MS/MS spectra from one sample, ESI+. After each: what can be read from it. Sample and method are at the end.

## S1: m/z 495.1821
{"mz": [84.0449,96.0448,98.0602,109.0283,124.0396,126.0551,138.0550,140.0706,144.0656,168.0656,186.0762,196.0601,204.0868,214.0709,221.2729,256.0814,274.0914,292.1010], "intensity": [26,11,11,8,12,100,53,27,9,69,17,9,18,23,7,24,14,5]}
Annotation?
Ion formula C19H31N2O13+; adduct and structure open. Class: Organooxygen compounds. Retention time: 0.9 min.
Peak formulas, by exact mass: 256.0814: C11H14NO6+; 214.0709: C9H12NO5+; 204.0868: C8H14NO5+; 196.0601: C9H10NO4+; 186.0762: C8H12NO4+; 168.0656: C8H10NO3+; 144.0656: C6H10NO3+; 140.0706: C7H10NO2+; 138.0550: C7H8NO2+; 126.0551: C6H8NO2+; 124.0396: C6H6NO2+; 109.0283: C6H5O2+; 98.0602: C5H8NO+; 96.0448: C5H6NO+; 84.0449: C4H6NO+

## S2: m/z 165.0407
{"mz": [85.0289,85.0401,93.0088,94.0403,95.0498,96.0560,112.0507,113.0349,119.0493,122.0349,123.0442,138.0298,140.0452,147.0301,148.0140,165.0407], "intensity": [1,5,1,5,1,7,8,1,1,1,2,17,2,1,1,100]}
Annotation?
[M+H]+ of Lumazine (C6H4N4O2); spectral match. Oc1nc(O)nc2nccnc12. Class: Organoheterocyclic compounds > Pteridines and derivatives. Retention time: 0.9 min.
Peak formulas, by exact mass: 165.0407: C6H5N4O2+ precursor; 138.0298: C5H4N3O2+; 122.0349: C5H4N3O+; 94.0403: C4H4N3+; 93.0088: C4HN2O+

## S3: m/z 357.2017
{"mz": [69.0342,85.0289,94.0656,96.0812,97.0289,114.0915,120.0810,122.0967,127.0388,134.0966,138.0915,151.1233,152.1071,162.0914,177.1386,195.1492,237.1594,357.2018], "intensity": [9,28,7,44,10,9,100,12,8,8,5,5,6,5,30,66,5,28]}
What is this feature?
Best ion formula, uncertain: C17H29N2O6+. Retention time: 0.9 min.
Peak formulas, by exact mass: 357.2018: C17H29N2O6+ precursor; 237.1594: C13H21N2O2+; 195.1492: C11H19N2O+; 177.1386: C11H17N2+; 162.0914: C10H12NO+; 152.1071: C9H14NO+; 151.1233: C9H15N2+; 138.0915: C8H12NO+; 134.0966: C9H12N+; 127.0388: C6H7O3+; 122.0967: C8H12N+; 120.0810: C8H10N+; 114.0915: C6H12NO+; 97.0289: C5H5O2+; 96.0812: C6H10N+; 94.0656: C6H8N+; 85.0289: C4H5O2+; 69.0342: C4H5O+

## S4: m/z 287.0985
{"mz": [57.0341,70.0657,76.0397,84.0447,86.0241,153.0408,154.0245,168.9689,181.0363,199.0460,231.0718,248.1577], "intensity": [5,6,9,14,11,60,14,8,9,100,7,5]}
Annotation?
Level 4: C10H14N4O6 | [M+H]+. Retention time: 0.9 min.
Peak formulas, by exact mass: 231.0718: C7H11N4O5+; 199.0460: C6H7N4O4+; 181.0363: C6H5N4O3+; 154.0245: C5H4N3O3+; 153.0408: C5H5N4O2+; 86.0241: C3H4NO2+; 84.0447: C4H6NO+; 76.0397: C2H6NO2+; 70.0657: C4H8N+; 57.0341: C3H5O+

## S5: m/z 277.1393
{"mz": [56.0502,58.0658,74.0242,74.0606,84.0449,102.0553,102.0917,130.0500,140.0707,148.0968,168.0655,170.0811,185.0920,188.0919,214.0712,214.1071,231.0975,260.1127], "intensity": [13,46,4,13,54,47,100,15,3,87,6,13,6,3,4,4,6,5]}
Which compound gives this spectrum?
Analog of gamma-Glutamylleucine (CC(C)CC(N=C(O)CCC(N)C(=O)O)C(=O)O); mass difference +15.9949, +O. Ion C11H21N2O6+, neutral C11H20N2O6. The link is tentative. Retention time: 0.9 min.
Peak formulas, by exact mass: 260.1127: C11H18NO6+; 214.1071: C10H16NO4+; 148.0968: C6H14NO3+; 130.0500: C5H8NO3+; 102.0917: C5H12NO+; 102.0553: C4H8NO2+; 84.0449: C4H6NO+; 56.0502: C3H6N+

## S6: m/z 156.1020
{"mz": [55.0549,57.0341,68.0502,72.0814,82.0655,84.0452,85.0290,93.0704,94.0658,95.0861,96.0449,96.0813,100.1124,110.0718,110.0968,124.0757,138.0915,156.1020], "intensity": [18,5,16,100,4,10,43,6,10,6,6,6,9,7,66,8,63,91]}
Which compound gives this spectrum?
Ion formula C8H14NO2+; adduct and structure open. Retention time: 1.0 min.
Peak formulas, by exact mass: 156.1020: C8H14NO2+ precursor; 138.0915: C8H12NO+; 124.0757: C7H10NO+; 110.0968: C7H12N+; 100.1124: C6H14N+; 96.0813: C6H10N+; 96.0449: C5H6NO+; 95.0861: C7H11+; 94.0658: C6H8N+; 93.0704: C7H9+; 85.0290: C4H5O2+; 84.0452: C4H6NO+; 72.0814: C4H10N+; 68.0502: C4H6N+; 57.0341: C3H5O+; 55.0549: C4H7+

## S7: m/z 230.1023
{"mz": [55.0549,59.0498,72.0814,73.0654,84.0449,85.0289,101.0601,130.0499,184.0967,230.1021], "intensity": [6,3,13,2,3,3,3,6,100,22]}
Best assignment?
Ion formula C10H16NO5+; adduct and structure open. Class: Carboxylic acids and derivatives. Retention time: 1.0 min.
Peak formulas, by exact mass: 230.1021: C10H16NO5+ precursor; 184.0967: C9H14NO3+; 130.0499: C5H8NO3+; 72.0814: C4H10N+; 55.0549: C4H7+

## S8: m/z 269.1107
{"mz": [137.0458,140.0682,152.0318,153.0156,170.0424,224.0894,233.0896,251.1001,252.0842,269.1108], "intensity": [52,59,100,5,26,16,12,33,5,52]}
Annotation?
Likely formula C10H18N2O5 ([M+Na]+, ion C10H18N2NaO5+). Class: Carboxylic acids and derivatives. Retention time: 1.0 min.
Peak formulas, by exact mass: 269.1108: C10H18N2NaO5+ precursor; 252.0842: C10H15NNaO5+; 251.1001: C10H16N2NaO4+; 224.0894: C9H15NNaO4+; 170.0424: C5H9NNaO4+; 153.0156: C5H6NaO4+; 152.0318: C5H7NNaO3+; 140.0682: C5H11NNaO2+
Chance of each structure for C10H18N2O5 [M+Na]+: gamma-glutamylvaline, CC(C)C(NC(=O)CCC(N)C(=O)O)C(=O)O (0.09); CC(C)C(N)C(=O)OC(=O)CCC(N)C(=O)O (0.07); none of these (0.84)

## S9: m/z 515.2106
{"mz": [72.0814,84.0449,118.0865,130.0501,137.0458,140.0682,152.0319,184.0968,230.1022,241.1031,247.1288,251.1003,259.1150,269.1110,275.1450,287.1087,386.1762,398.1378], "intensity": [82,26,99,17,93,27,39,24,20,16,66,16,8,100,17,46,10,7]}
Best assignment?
Ion C23H30F3N4O6+; neutral C23H29F3N4O6, RDBE 10; structure open. Retention time: 1.0 min.
Peak formulas, by exact mass: 386.1762: C22H25FNO4+; 230.1022: C10H16NO5+; 184.0968: C9H14NO3+; 152.0319: C5H5F3NO+; 140.0682: C5H9F3N+; 137.0458: C5H5N4O+; 130.0501: C5H8NO3+; 118.0865: C5H12NO2+; 84.0449: C4H6NO+; 72.0814: C4H10N+

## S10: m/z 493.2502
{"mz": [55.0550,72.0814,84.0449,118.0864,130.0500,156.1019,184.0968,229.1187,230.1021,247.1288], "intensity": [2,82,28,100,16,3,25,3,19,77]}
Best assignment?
Ion formula C20H37N4O10+; adduct and structure open. Class: Carboxylic acids and derivatives. Retention time: 1.0 min.
Peak formulas, by exact mass: 247.1288: C10H19N2O5+; 230.1021: C10H16NO5+; 184.0968: C9H14NO3+; 130.0500: C5H8NO3+; 118.0864: C5H12NO2+; 84.0449: C4H6NO+; 72.0814: C4H10N+

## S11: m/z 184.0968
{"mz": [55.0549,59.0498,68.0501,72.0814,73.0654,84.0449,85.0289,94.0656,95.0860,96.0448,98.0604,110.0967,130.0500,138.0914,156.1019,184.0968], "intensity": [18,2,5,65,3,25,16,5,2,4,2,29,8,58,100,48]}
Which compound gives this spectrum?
Ion formula C9H14NO3+; adduct and structure open. Class: Carboxylic acids and derivatives. May be an in-source fragment. Retention time: 1.0 min.
Peak formulas, by exact mass: 184.0968: C9H14NO3+ precursor; 156.1019: C8H14NO2+; 138.0914: C8H12NO+; 130.0500: C5H8NO3+; 110.0967: C7H12N+; 94.0656: C6H8N+; 85.0289: C4H5O2+; 84.0449: C4H6NO+; 72.0814: C4H10N+; 68.0501: C4H6N+; 55.0549: C4H7+

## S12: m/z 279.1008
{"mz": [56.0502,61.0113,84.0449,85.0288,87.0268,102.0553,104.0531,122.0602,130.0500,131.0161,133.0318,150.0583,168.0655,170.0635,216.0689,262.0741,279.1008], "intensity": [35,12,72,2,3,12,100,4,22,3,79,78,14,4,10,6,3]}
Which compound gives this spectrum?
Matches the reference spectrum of gamma-Glutamylmethionine. Formula C10H18N2O5S, ion [M+H]+, structure CSCCC(N=C(O)CCC(N)C(=O)O)C(=O)O. Compound class: Organic acids and derivatives / Carboxylic acids and derivatives. Retention time: 1.0 min.
Peak formulas, by exact mass: 279.1008: C10H19N2O5S+ precursor; 262.0741: C10H16NO5S+; 216.0689: C9H14NO3S+; 170.0635: C8H12NOS+; 168.0655: C8H10NO3+; 150.0583: C5H12NO2S+; 133.0318: C5H9O2S+ (piece *C(CCSC)C(=O)O); 131.0161: C5H7O2S+; 130.0500: C5H8NO3+; 122.0602: C7H8NO+; 104.0531: C4H10NS+; 102.0553: C4H8NO2+ (piece *CCC(N)C(=O)O); 87.0268: C4H7S+; 85.0288: C4H5O2+; 84.0449: C4H6NO+; 61.0113: C2H5S+; 56.0502: C3H6N+

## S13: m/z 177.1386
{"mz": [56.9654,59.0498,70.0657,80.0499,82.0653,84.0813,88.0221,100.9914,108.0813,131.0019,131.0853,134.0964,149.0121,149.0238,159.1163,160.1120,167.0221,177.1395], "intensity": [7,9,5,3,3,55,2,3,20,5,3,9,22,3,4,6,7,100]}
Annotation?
Ion formula C11H17N2+; adduct and structure open. Retention time: 1.1 min.
Peak formulas, by exact mass: 177.1395: C11H17N2+ precursor; 160.1120: C11H14N+; 134.0964: C9H12N+; 131.0853: C10H11+; 108.0813: C7H10N+; 84.0813: C5H10N+; 82.0653: C5H8N+; 80.0499: C5H6N+; 70.0657: C4H8N+

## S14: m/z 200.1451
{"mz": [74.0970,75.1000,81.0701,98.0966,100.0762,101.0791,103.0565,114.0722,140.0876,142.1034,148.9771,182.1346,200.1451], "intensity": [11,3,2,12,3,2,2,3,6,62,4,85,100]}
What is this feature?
Triisopropanolamine borate, C9H18BNO3, [M+H]+, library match (level 2). SMILES C1(C)CN2CC(C)OB(O1)OC(C)C2. Retention time: 1.1 min.

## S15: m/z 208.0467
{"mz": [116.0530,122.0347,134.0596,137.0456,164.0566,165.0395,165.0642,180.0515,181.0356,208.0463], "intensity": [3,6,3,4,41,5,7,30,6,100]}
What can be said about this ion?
Level 2: Pterin-6-carboxylic acid | C7H5N5O3 | [M+H]+ | Nc1nc(=O)c2nc(C(=O)O)cnc2[nH]1. Compound class: Pteridines and derivatives. Retention time: 1.1 min.
Peak formulas, by exact mass: 208.0463: C7H6N5O3+ precursor; 181.0356: C6H5N4O3+; 180.0515: C6H6N5O2+; 164.0566: C6H6N5O+; 137.0456: C5H5N4O+; 122.0347: C5H4N3O+

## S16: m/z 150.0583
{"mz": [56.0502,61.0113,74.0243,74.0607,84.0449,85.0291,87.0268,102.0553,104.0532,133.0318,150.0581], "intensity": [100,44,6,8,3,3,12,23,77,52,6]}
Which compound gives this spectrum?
[M+H]+, C5H11NO2S, CSCCC(N)C(=O)O, Methionine [level 2]. Compound class: Carboxylic acids and derivatives. May be an in-source fragment of S12. Retention time: 1.1 min.
Peak formulas, by exact mass: 150.0581: C5H12NO2S+ precursor; 133.0318: C5H9O2S+; 104.0532: C4H10NS+; 102.0553: C4H8NO2+; 87.0268: C4H7S+; 85.0291: C4H5O2+; 84.0449: C4H6NO+; 74.0607: C3H8NO+; 74.0243: C2H4NO2+; 61.0113: C2H5S+; 56.0502: C3H6N+

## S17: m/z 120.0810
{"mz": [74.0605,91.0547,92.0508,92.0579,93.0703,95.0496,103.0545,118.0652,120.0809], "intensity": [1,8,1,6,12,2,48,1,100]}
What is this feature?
[M+H-H2O]+, C8H11NO, NCC(O)c1ccccc1, Phenylethanolamine [level 2]. Belongs to Organic nitrogen compounds / Organonitrogen compounds. Retention time: 1.1 min.
Peak formulas, by exact mass: 120.0809: C8H10N+ precursor; 103.0545: C8H7+; 93.0703: C7H9+; 91.0547: C7H7+ benzyl/tropylium

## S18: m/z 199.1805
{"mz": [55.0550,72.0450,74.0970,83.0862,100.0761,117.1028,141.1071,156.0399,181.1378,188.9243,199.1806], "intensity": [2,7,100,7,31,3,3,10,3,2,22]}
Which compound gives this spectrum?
Likely formula C11H22N2O ([M+H]+, ion C11H23N2O+). Class: Organic carbonic acids and derivatives. Retention time: 1.1 min.
Peak formulas, by exact mass: 199.1806: C11H23N2O+ precursor; 100.0761: C5H10NO+; 83.0862: C6H11+; 74.0970: C4H12N+; 72.0450: C3H6NO+
Chance of each structure for C11H22N2O [M+H]+: 3-cyclohexyl-1,1-diethylurea, CCN(CC)C(=O)NC1CCCCC1 (0.20); none of these (0.80)

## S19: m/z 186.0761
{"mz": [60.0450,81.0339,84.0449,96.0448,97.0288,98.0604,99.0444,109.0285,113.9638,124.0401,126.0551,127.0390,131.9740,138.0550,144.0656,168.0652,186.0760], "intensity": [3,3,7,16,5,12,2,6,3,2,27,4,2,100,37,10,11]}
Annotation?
Ion formula C8H12NO4+; adduct and structure open. Class: Organooxygen compounds. Retention time: 1.1 min.
Peak formulas, by exact mass: 186.0760: C8H12NO4+ precursor; 168.0652: C8H10NO3+; 144.0656: C6H10NO3+; 138.0550: C7H8NO2+; 126.0551: C6H8NO2+; 109.0285: C6H5O2+; 98.0604: C5H8NO+; 97.0288: C5H5O2+; 96.0448: C5H6NO+; 84.0449: C4H6NO+

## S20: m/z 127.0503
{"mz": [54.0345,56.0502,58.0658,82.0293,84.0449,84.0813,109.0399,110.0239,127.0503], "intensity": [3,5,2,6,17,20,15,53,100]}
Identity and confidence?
[M+H]+ of Thymine (C5H6N2O2); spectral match. Cc1c[nH]c(=O)[nH]c1=O. (Organoheterocyclic compounds > Diazines). Retention time: 1.2 min.
Peak formulas, by exact mass: 127.0503: C5H7N2O2+ precursor; 110.0239: C5H4NO2+; 109.0399: C5H5N2O+; 84.0449: C4H6NO+; 82.0293: C4H4NO+; 56.0502: C3H6N+; 54.0345: C3H4N+

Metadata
Species: Synechococcus elongatus
Instrument: Q Exactive HF
Preparation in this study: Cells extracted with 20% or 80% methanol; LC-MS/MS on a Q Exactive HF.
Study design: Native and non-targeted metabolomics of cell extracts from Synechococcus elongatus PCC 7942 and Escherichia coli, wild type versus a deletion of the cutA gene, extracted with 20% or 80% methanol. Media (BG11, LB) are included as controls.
Strain: PCC 7942
Extract: 20% methanol
Genotype: wild type
Data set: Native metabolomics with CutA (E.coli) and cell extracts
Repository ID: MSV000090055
